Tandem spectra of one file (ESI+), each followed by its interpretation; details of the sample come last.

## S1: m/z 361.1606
52.9274 9
82.0179 11
184.0845 15
213.0868 19 C9H13N2O4+
257.1134 18 C11H17N2O5+
268.1057 31 C12H16N2O5+•
269.1134 203 C12H17N2O5+
296.1009 14
315.1196 27 C13H19N2O7+
328.1266 103 C14H20N2O7+•
331.1502 14 C14H23N2O7+
346.1366 50 C14H22N2O8+•
361.1606 999 C15H25N2O8+ precursor
-> C15H25N2O8+; most likely C15H24N2O8 as [M+H]+. No structure assigned. Likely class: Carboxylic acids and derivatives. Confidence 0.94. tR 130 s.

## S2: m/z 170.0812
55.0545 70 C4H7+
55.9347 32
56.0498 32
60.0447 165 C2H6NO+
67.0544 31
82.0651 199 C5H8N+
83.0491 999 C5H7O+
84.0444 878 C4H6NO+
84.0808 45 C5H10N+
86.0600 221 C4H8NO+
98.0600 162 C5H8NO+
100.0757 71 C5H10NO+
107.9599 65
110.0601 411 C6H8NO+
111.0440 769 C6H7O2+
114.9715 166
124.0758 47 C7H10NO+
126.0550 192 C6H8NO2+
128.0706 929 C6H10NO2+
128.9507 190
129.0201 36
138.0548 46 C7H8NO2+
146.9613 341
152.0706 141 C8H10NO2+
170.0813 198 C8H12NO3+ precursor
-> Composition C8H12NO3+; not identified further. May be an in-source fragment. Confidence 1.00. tR 212 s.

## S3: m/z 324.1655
60.0446 187 C2H6NO+
61.9188 48
74.0602 91 C3H8NO+
80.9551 47
84.0444 317 C4H6NO+
84.0972 50
87.0441 307 C4H7O2+
94.0650 72 C6H8N+
98.0603 107 C5H8NO+
104.0705 111 C4H10NO2+
128.0710 52 C6H10NO2+
130.0864 769 C6H12NO2+
131.0704 71 C6H11O3+
144.1431 48
146.0812 523 C6H12NO3+
158.0818 61 C7H12NO3+
181.0494 55
184.1149 53
242.9373 50
260.1132 82 C11H18NO6+
274.1287 105 C12H20NO6+
279.1353 53
282.0825 52
292.1391 999 C12H22NO7+
305.3262 63
324.1647 609 C13H26NO8+ precursor
-> C13H26NO8+; most likely C13H25NO8 as [M+H]+. No structure assigned. Confidence 0.95. tR 142 s.

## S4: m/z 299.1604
56.0497 15 C3H6N+
62.0834 16
75.0064 16
75.0747 20
115.8848 15
122.8929 16
125.0601 18 C7H9O2+
137.1234 15
138.0547 18 C7H8NO2+
166.0863 17 C9H12NO2+
168.0330 18
207.1012 24 C12H15O3+
224.1155 115 C11H16N2O3+•
225.1235 169 C11H17N2O3+
239.1391 87 C12H19N2O3+
251.1737 24
252.1102 278 C12H16N2O4+•
253.1183 151 C12H17N2O4+
267.1347 21 C13H19N2O4+
284.1366 209 C13H20N2O5+•
299.1601 999 C14H23N2O5+ precursor
-> C14H23N2O5+; most likely C14H22N2O5 as [M+H]+. No structure assigned. Confidence 0.94. tR 155 s.

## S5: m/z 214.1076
74.0237 169 C2H4NO2+
80.0495 235 C5H6N+
88.0393 53 C3H6NO2+
95.0856 106 C7H11+
99.0803 51 C6H11O+
108.0806 84 C7H10N+
112.0393 62 C5H6NO2+
122.0964 585 C8H12N+
123.0803 96 C8H11O+
126.0549 208 C6H8NO2+
141.0005 59
149.9403 142
150.0914 195 C9H12NO+
154.0864 159 C8H12NO2+
168.1020 999 C9H14NO2+
196.0970 175 C10H14NO3+
214.1075 937 C10H16NO4+ precursor
-> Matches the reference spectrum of kainic acid. Formula C10H15NO4, ion [M+H]+, structure C=C(C)C1CNC(C(=O)O)C1CC(=O)O. No standard was run, so an isomer is possible. tR 221 s.

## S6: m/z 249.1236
133.1009 17
139.0388 18
144.0805 25 C10H10N+
145.1006 15
158.0959 36 C11H12N+
161.0960 37 C11H13O+
162.0915 32 C10H12NO+
164.1071 20 C10H14NO+
171.0913 16
172.0993 80 C11H12N2+•
175.1117 23 C12H15O+
184.2372 15
187.1231 489 C12H15N2+
189.0907 33 C12H13O2+
202.0857 37 C12H12NO2+
213.1020 75 C13H13N2O+
223.1692 16
231.1128 225 C13H15N2O2+
231.1363 16
232.1326 68
249.1230 999 C13H17N2O3+ precursor
-> C13H17N2O3+; most likely C13H16N2O3 as [M+H]+. No structure assigned. Confidence 0.87. tR 220 s.

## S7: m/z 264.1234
83.0491 9
84.0446 68 C4H6NO+
91.9392 9
101.8582 9
110.0602 15 C6H8NO+
111.0443 13 C6H7O2+
125.9755 10
126.0551 94 C6H8NO2+
127.0386 10
128.0707 18 C6H10NO2+
137.0235 42 C7H5O3+
148.0755 10
154.0502 20 C7H8NO3+
160.1122 13 C11H14N+
169.0495 77 C8H9O4+
172.0604 19 C7H10NO4+
173.0508 9
179.0336 18 C9H7O4+
190.0865 16 C11H12NO2+
190.1226 11 C12H16NO+
196.0609 20 C9H10NO4+
196.0965 11 C10H14NO3+
200.1069 18 C13H14NO+
203.0945 41 C12H13NO2+•
214.0712 16
214.1075 24 C10H16NO4+
218.0817 10
218.1179 94 C13H16NO2+
219.1128 12
220.1342 15 C13H18NO2+
222.1120 9
228.1019 21 C14H14NO2+
232.0815 10
232.1179 18
246.1123 263 C14H16NO3+
264.1231 999 C14H18NO4+ precursor
-> Composition C14H18NO4+; not identified further. Confidence 1.00. tR 239 s.

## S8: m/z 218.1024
75.0440 51
80.0494 37 C5H6N+
81.0335 64 C5H5O+
83.0127 31 C4H3O2+
83.0492 47 C5H7O+
84.0444 525 C4H6NO+
96.0444 67 C5H6NO+
98.0600 348 C5H8NO+
108.0443 202 C6H6NO+
109.0285 214 C6H5O2+
111.0441 56 C6H7O2+
112.0757 49 C6H10NO+
123.0805 38
124.0397 44
126.0550 999 C6H8NO2+
138.0549 215 C7H8NO2+
140.0706 678 C7H10NO2+
141.0546 293 C7H9O3+
145.0764 32
150.0552 43 C8H8NO2+
151.0754 56
152.0710 37 C8H10NO2+
156.0736 39
158.0811 826 C7H12NO3+
168.0657 49 C8H10NO3+
174.0843 38
182.0811 835 C9H12NO3+
192.8731 30
200.0920 411 C9H14NO4+
-> Level 3: related to the [M+H-H2O]+ ion of N-Acetyl-D-Mannosamine, CC(=O)NC(C=O)C(O)C(O)C(O)CO, with +CH2 (+14.0157 Da). Ion formula C9H16NO5+. Treat the relationship as a lead only. tR 200 s.

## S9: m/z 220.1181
59.0494 33
60.0447 315 C2H6NO+
70.0654 35
71.0493 53 C4H7O+
72.0444 64 C3H6NO+
83.0491 305 C5H7O+
84.0444 252 C4H6NO+
85.0284 278 C4H5O2+
86.0600 324 C4H8NO+
99.0441 120 C5H7O2+
100.0759 126 C5H10NO+
101.0598 73 C5H9O2+
102.0550 175 C4H8NO2+
110.0601 825 C6H8NO+
111.0441 325 C6H7O2+
112.0759 386 C6H10NO+
112.8636 35
114.0550 153 C5H8NO2+
115.0755 51 C6H11O2+
126.0553 159 C6H8NO2+
128.0706 934 C6H10NO2+
129.0550 48 C6H9O3+
142.0867 49 C7H12NO2+
146.0813 653 C6H12NO3+
152.0708 382 C8H10NO2+
156.1022 169 C8H14NO2+
163.9159 30
170.0815 434 C8H12NO3+
188.0919 999 C8H14NO4+
188.1277 67
196.7781 32
-> Composition C9H18NO5+; not identified further. Confidence 1.00. tR 130 s.

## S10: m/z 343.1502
86.0602 7 C4H8NO+
99.9637 7
130.0967 7
138.0549 7 C7H8NO2+
146.0135 9
154.8047 7
160.0967 9 C7H14NO3+
193.0976 9 C10H13N2O2+
211.1078 9 C10H15N2O3+
247.1079 40 C13H15N2O3+
251.1026 10 C12H15N2O4+
253.0953 7
253.1181 17 C12H17N2O4+
255.0971 51 C11H15N2O5+
268.1051 10
282.1210 43 C13H18N2O5+•
283.1288 70 C13H19N2O5+
284.1362 12 C13H20N2O5+•
293.1131 10 C14H17N2O5+
297.1079 96 C13H17N2O6+
297.1447 106 C14H21N2O5+
310.1163 50 C14H18N2O6+•
311.1237 29 C14H19N2O6+
328.1266 106 C14H20N2O7+•
343.1499 999 C15H23N2O7+ precursor
-> C15H23N2O7+; most likely C15H22N2O7 as [M+H]+. No structure assigned. Confidence 0.97. tR 127 s.

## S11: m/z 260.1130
90.0550 21 C3H8NO2+
94.0652 27 C6H8N+
97.0649 11
98.0600 12 C5H8NO+
100.0757 24 C5H10NO+
109.0649 11
122.0601 53 C7H8NO+
124.0758 25 C7H10NO+
125.0598 34 C7H9O2+
126.0551 11
130.0863 22 C6H12NO2+
136.0758 47 C8H10NO+
140.0707 13 C7H10NO2+
141.0785 13
150.0551 29 C8H8NO2+
152.0707 214 C8H10NO2+
154.0863 111 C8H12NO2+
160.0969 98 C7H14NO3+
164.0707 38 C9H10NO2+
168.0657 21 C8H10NO3+
180.0655 33 C9H10NO3+
182.0813 132 C9H12NO3+
183.0892 15
184.0969 24 C9H14NO3+
186.0762 58 C8H12NO4+
196.0969 17 C10H14NO3+
200.0918 81 C9H14NO4+
209.0680 11
210.0762 42 C10H12NO4+
212.0919 44 C10H14NO4+
214.0712 21 C9H12NO5+
214.1075 294 C10H16NO4+
224.0918 110 C11H14NO4+
242.1025 37 C11H16NO5+
245.0895 21
260.1129 999 C11H18NO6+ precursor
-> C11H18NO6+; most likely C11H17NO6 as [M+H]+. No structure assigned. Likely class: Carboxylic acids and derivatives. Confidence 0.97. tR 131 s.

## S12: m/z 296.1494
70.0650 9
70.9561 11
74.0601 13 C3H8NO+
85.8654 11
88.0394 254 C3H6NO2+
94.0651 18 C6H8N+
105.0696 14 C8H9+
107.0853 10 C8H11+
119.0861 12 C9H11+
126.0551 14 C6H8NO2+
140.9086 9
145.8737 10
149.0963 17 C10H13O+
151.0757 14 C9H11O2+
160.0755 24 C10H10NO+
164.0700 10
176.1069 12 C11H14NO+
178.0864 64 C10H12NO2+
190.0863 12 C11H12NO2+
191.1068 13 C12H15O2+
194.1178 23 C11H16NO2+
195.8276 10
200.8545 11
204.2184 10
218.1174 14 C13H16NO2+
220.0976 10
236.0916 11 C12H14NO4+
236.1283 98 C13H18NO3+
238.1077 106 C12H16NO4+
244.1790 12
250.1073 14 C13H16NO4+
254.1383 22 C13H20NO4+
278.1021 51
278.1388 42 C15H20NO4+
296.1490 999 C15H22NO5+ precursor
-> C15H22NO5+; most likely C15H21NO5 as [M+H]+. No structure assigned. Confidence 0.70. tR 232 s.

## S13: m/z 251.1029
59.0494 54 C3H7O+
81.0746 12
92.9869 13
95.0856 14 C7H11+
98.9842 46
105.0698 14 C8H9+
113.8988 12
117.0697 13 C9H9+
119.0854 13 C9H11+
121.1011 14 C9H13+
147.1168 13 C11H15+
148.0183 12
157.9892 12
161.1074 145 C10H13N2+
189.1025 117 C11H13N2O+
191.1063 17
207.1124 15 C11H15N2O2+
233.0919 134 C12H13N2O3+
251.1024 999 C12H15N2O4+ precursor
-> Composition C12H15N2O4+; not identified further. Confidence 0.97. tR 192 s.

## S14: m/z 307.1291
57.0215 23
69.0336 21
71.0494 21
83.0582 23
111.0440 22
161.0038 24
188.0713 25
191.0703 29 C11H11O3+
233.0816 30 C13H13O4+
237.7841 31
243.1136 36 C14H15N2O2+
245.1281 48 C14H17N2O2+
247.1073 33 C13H15N2O3+
261.1243 59 C14H17N2O3+
270.0090 24
289.1184 681 C15H17N2O4+
307.1282 999 C15H19N2O5+ precursor
-> Ion formula probably C15H19N2O5+. Confidence 0.82. tR 235 s.

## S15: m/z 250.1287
84.0444 409 C4H6NO+
98.0601 208 C5H8NO+
108.0444 142 C6H6NO+
113.9007 87
114.0551 116 C5H8NO2+
126.0549 999 C6H8NO2+
140.0709 510 C7H10NO2+
141.0549 157 C7H9O3+
156.0988 78
158.0812 817 C7H12NO3+
162.0997 102
182.0814 874 C9H12NO3+
200.0916 901 C9H14NO4+
212.2065 97
218.1027 216 C9H16NO5+
232.0979 90
-> C10H20NO6+; most likely C10H19NO6 as [M+H]+. No structure assigned. Confidence 0.97. tR 196 s.

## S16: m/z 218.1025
83.0493 66 C5H7O+
84.0445 285 C4H6NO+
85.0285 77 C4H5O2+
96.0446 88 C5H6NO+
98.0601 154 C5H8NO+
99.0441 229 C5H7O2+
102.0915 82 C5H12NO+
109.0284 33
111.0442 96 C6H7O2+
126.0551 443 C6H8NO2+
128.0708 110 C6H10NO2+
138.0551 999 C7H8NO2+
140.0707 97 C7H10NO2+
151.0757 38
158.0813 88 C7H12NO3+
159.0655 73 C7H11O4+
168.0657 201 C8H10NO3+
182.0815 78 C9H12NO3+
200.0925 39
218.1021 108 C9H16NO5+ precursor
-> Composition C9H16NO5+; not identified further. May be an in-source fragment. Confidence 1.00. tR 130 s.

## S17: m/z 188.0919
60.0447 72 C2H6NO+
69.0336 85 C4H5O+
82.0652 84 C5H8N+
83.0492 133 C5H7O+
84.0444 285 C4H6NO+
86.0600 79 C4H8NO+
98.0601 52 C5H8NO+
110.0600 129 C6H8NO+
111.0441 483 C6H7O2+
114.0551 61 C5H8NO2+
126.0550 167 C6H8NO2+
128.0706 999 C6H10NO2+
146.0813 73 C6H12NO3+
156.0655 42 C7H10NO3+
170.0812 284 C8H12NO3+
188.0918 193 C8H14NO4+ precursor
-> Composition C8H14NO4+; not identified further. Likely class: Organooxygen compounds. Confidence 1.00. tR 174 s.

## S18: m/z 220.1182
60.0446 67 C2H6NO+
83.0492 70 C5H7O+
84.0444 233 C4H6NO+
86.0601 50 C4H8NO+
88.0758 48 C4H10NO+
89.0702 35
99.0442 42 C5H7O2+
100.0758 40
102.9679 36
110.0603 46 C6H8NO+
111.0440 511 C6H7O2+
114.0551 47 C5H8NO2+
126.0550 285 C6H8NO2+
128.0706 855 C6H10NO2+
132.1021 67 C6H14NO2+
164.0553 40 C5H10NO5+
170.0812 999 C8H12NO3+
188.0920 162 C8H14NO4+
201.9041 39
202.0864 38
202.0958 40
209.1522 36
216.8845 39
-> C9H18NO5+; most likely C9H17NO5 as [M+H]+. No structure assigned. Confidence 0.98. tR 167 s.

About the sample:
Listed for the study as a whole: Synechococcus, environmental samples
Instrument: Q Exactive
Preparation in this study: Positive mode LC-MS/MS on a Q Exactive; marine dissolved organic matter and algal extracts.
Sample: method: positive mode MS/MS, Q Exactive
Title: DOM Interlab-LCMS 2021 - lab22
Tags: interlab study, DOM
Accession: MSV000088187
